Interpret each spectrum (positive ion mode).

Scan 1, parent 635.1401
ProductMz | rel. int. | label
135.0443 | 1120 | C8H7O2+
139.0391 | 3650 | C7H7O3+
151.0392 | 1379 | C8H7O3+
153.0184 | 2549 | C7H5O4+
163.0392 | 1689 | C9H7O3+
191.0340 | 10000 | C10H7O4+
203.0340 | 1000 | C11H7O4+
273.0757 | 440 | C15H13O5+
315.0863 | 3799 | C17H15O6+
The ion is C32H27O14+. (p = 1.00). Energy setting: 27.5.

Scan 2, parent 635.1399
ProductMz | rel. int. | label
107.0496 | 420 | C7H7O+
135.0442 | 1140 | C8H7O2+
139.0391 | 4080 | C7H7O3+
151.0392 | 1331 | C8H7O3+
153.0184 | 2430 | C7H5O4+
163.0392 | 1610 | C9H7O3+
191.0340 | 10000 | C10H7O4+
203.0340 | 1020 | C11H7O4+
273.0757 | 460 | C15H13O5+
315.0861 | 3401 | C17H15O6+
The ion is C32H27O14+. (p = 1.00). Energy setting: 27.5.

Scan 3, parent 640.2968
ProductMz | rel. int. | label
67.0551 | 590 | C5H7+
69.0707 | 1070 | C5H9+
79.0549 | 1520 | C6H7+
81.0706 | 1150 | C6H9+
86.0971 | 10000 | C5H12N+
91.0549 | 600 | C7H7+
93.0705 | 2250 | C7H9+
95.0861 | 570 | C7H11+
107.0860 | 1190 | C8H11+
132.1021 | 5210 | C6H14NO2+
133.1012 | 520 | C10H13+
135.1169 | 1530 | C10H15+
149.1327 | 1440 | C11H17+
153.0184 | 3979 | C7H5O4+
177.1274 | 1010 | C12H17O+
262.2166 | 1510 | C17H28NO+
308.2220 | 6382 | C18H30NO3+
326.2327 | 1500 | C18H32NO4+
The ion is C31H46NO13+. (p = 0.95). Energy setting: 27.5.

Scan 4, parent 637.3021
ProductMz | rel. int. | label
430.1721 | 240 | C34H22+•
431.1805 | 370 | C34H23+
443.1804 | 290 | C35H23+
444.1904 | 290 | 
445.2012 | 1000 | C28H29O5+
446.2126 | 310 | C31H28NO2+
458.2097 | 1030 | 
459.2169 | 780 | C29H31O5+
460.2286 | 660 | C32H30NO2+
461.1946 | 400 | C26H27N3O5+•
477.2295 | 270 | C30H29N4O2+
518.2307 | 620 | C29H32N3O6+
533.2574 | 370 | C35H35NO4+•
545.2555 | 260 | C34H33N4O3+
546.2616 | 230 | C31H36N3O6+
577.2844 | 280 | 
605.2764 | 1530 | C36H37N4O5+
637.3022 | 10000 | C37H41N4O6+ (precursor)
Likely formula C37H40N4O6 ([M+H]+, ion C37H41N4O6+). (p = 0.92). Energy setting: 27.5.
Ranked candidates for C37H40N4O6 [M+H]+: 0.17 C=CC1=C(C)C2=CC3=NC(=C(CC(=O)OC)C4=NC(=CC5=NC(=CC1=N2)C(C)=C5CC)C(C)=C4C(=O)OC)C(CCC(=O)OC)C3C | 0.09 C=Cc1c2[nH]c(c1C)C=C1NC(=C3c4[nH]c(c(C)c4C(=O)C3C(=O)OC)C=c3[nH]c(c(C=O)c3CC)=C2)C(CCC(=O)OCC)C1C | 0.74 something else

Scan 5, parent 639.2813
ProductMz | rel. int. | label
67.0551 | 650 | C5H7+
69.0707 | 440 | C5H9+
79.0550 | 660 | C6H7+
81.0706 | 770 | C6H9+
91.0549 | 660 | C7H7+
93.0705 | 490 | C7H9+
105.0703 | 610 | C8H9+
119.0859 | 500 | C9H11+
275.1997 | 440 | C16H25N3O+•
291.1956 | 550 | C18H27O3+
421.2058 | 570 | 
449.1971 | 1020 | 
464.2226 | 540 | C31H30NO3+
477.1876 | 470 | 
579.2617 | 750 | C34H35N4O5+
621.2723 | 500 | C36H37N4O6+
624.2572 | 460 | C35H36N4O7+•
639.2814 | 10000 | C36H39N4O7+ (precursor)
Likely formula C36H38N4O7 ([M+H]+, ion C36H39N4O7+). Likely class: Tetrapyrroles and derivatives. (p = 0.94). Energy setting: 27.5.

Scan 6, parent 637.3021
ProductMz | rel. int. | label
405.2069 | 490 | 
421.2399 | 650 | C28H29N4+
429.2078 | 1190 | 
443.2260 | 660 | 
444.2336 | 610 | C32H30NO+
458.2504 | 620 | 
459.2207 | 650 | 
461.1935 | 640 | 
472.2290 | 640 | C33H30NO2+
476.2197 | 580 | C27H30N3O5+
485.2356 | 1290 | 
503.2446 | 1930 | 
517.2615 | 890 | C33H33N4O2+
535.2711 | 2419 | C33H35N4O3+
545.2549 | 7549 | C34H33N4O3+
573.2509 | 1899 | C35H33N4O4+
605.2762 | 7690 | C36H37N4O5+
637.3025 | 10000 | C37H41N4O6+ (precursor)
Likely formula C37H40N4O6 ([M+H]+, ion C37H41N4O6+). Likely class: Tetrapyrroles and derivatives. (p = 0.97). Energy setting: 27.5.
Ranked candidates for C37H40N4O6 [M+H]+: 0.23 C=Cc1c(C)c2cc3[nH]c(cc4nc(c(CC(=O)OC)c5nc(cc1[nH]2)C(C)=C5C(=O)OC)C(CCC(=O)OC)C4C)c(C)c3C=C | 0.77 something else

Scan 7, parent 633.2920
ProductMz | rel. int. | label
136.0757 | 1429 | C8H10NO+
140.0707 | 1689 | C7H10NO2+
164.0708 | 1290 | C9H10NO2+
176.0708 | 1949 | C10H10NO2+
239.1180 | 1300 | C15H15N2O+
265.1335 | 2200 | C17H17N2O+
279.1128 | 10000 | C17H15N2O2+
297.1234 | 5630 | C17H17N2O3+
309.1234 | 3379 | C18H17N2O3+
310.1316 | 1470 | C18H18N2O3+•
337.1183 | 5688 | C19H17N2O4+
338.1256 | 1660 | C19H18N2O4+•
339.1340 | 7031 | C19H19N2O4+
371.1603 | 3279 | C20H23N2O5+
460.1869 | 6021 | C26H26N3O5+
478.1974 | 4551 | C26H28N3O6+
510.2246 | 1600 | C27H32N3O7+
601.2660 | 4160 | C33H37N4O7+
Likely formula C34H40N4O8 ([M+H]+, ion C34H41N4O8+). (p = 0.95). Energy setting: 27.5.
Ranked candidates for C34H40N4O8 [M+H]+: 0.45 C=CC1=C(C)C(Cc2[nH]c(C3c4[nH]c(CC5NC(=O)C(C)=C5CCO)c(C)c4C(=O)C3C(=O)OC)c(CCC(=O)O)c2C)NC1=O | 0.03 COC(=O)C1C(=O)c2c([nH]c(Cc3[nH]c(C=O)c(C)c3CCO)c2C)C1c1[nH]c(CC2NC(=O)C(C)=C2C)c(C)c1CCC(=O)O (in silico) | 0.52 something else

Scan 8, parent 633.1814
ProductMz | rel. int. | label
69.0343 | 530 | C4H5O+
79.0185 | 510 | C5H3O+
91.0548 | 480 | C7H7+
93.0705 | 1331 | C7H9+
95.0862 | 410 | C7H11+
121.0651 | 2690 | C8H9O+
127.0392 | 530 | C6H7O3+
139.0391 | 1160 | C7H7O3+
143.0339 | 570 | C6H7O4+
151.0392 | 440 | C8H7O3+
153.0184 | 10000 | C7H5O4+
163.0754 | 800 | C10H11O2+
179.0340 | 680 | C9H7O4+
183.0291 | 470 | C8H7O5+
205.0497 | 750 | C11H9O4+
283.0966 | 1110 | C17H15O4+
301.1072 | 4050 | C17H17O5+
319.1176 | 580 | C17H19O6+
Best ion formula, uncertain: C30H33O15+. (p = 0.87). Energy setting: 27.5.

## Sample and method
Organism listed for the study: Calliandra haematocephala
Mass spectrometer: Q Exactive
Data set: Reference metabolome of Calliandra haematocephala, several tissues, redundant spectra removed
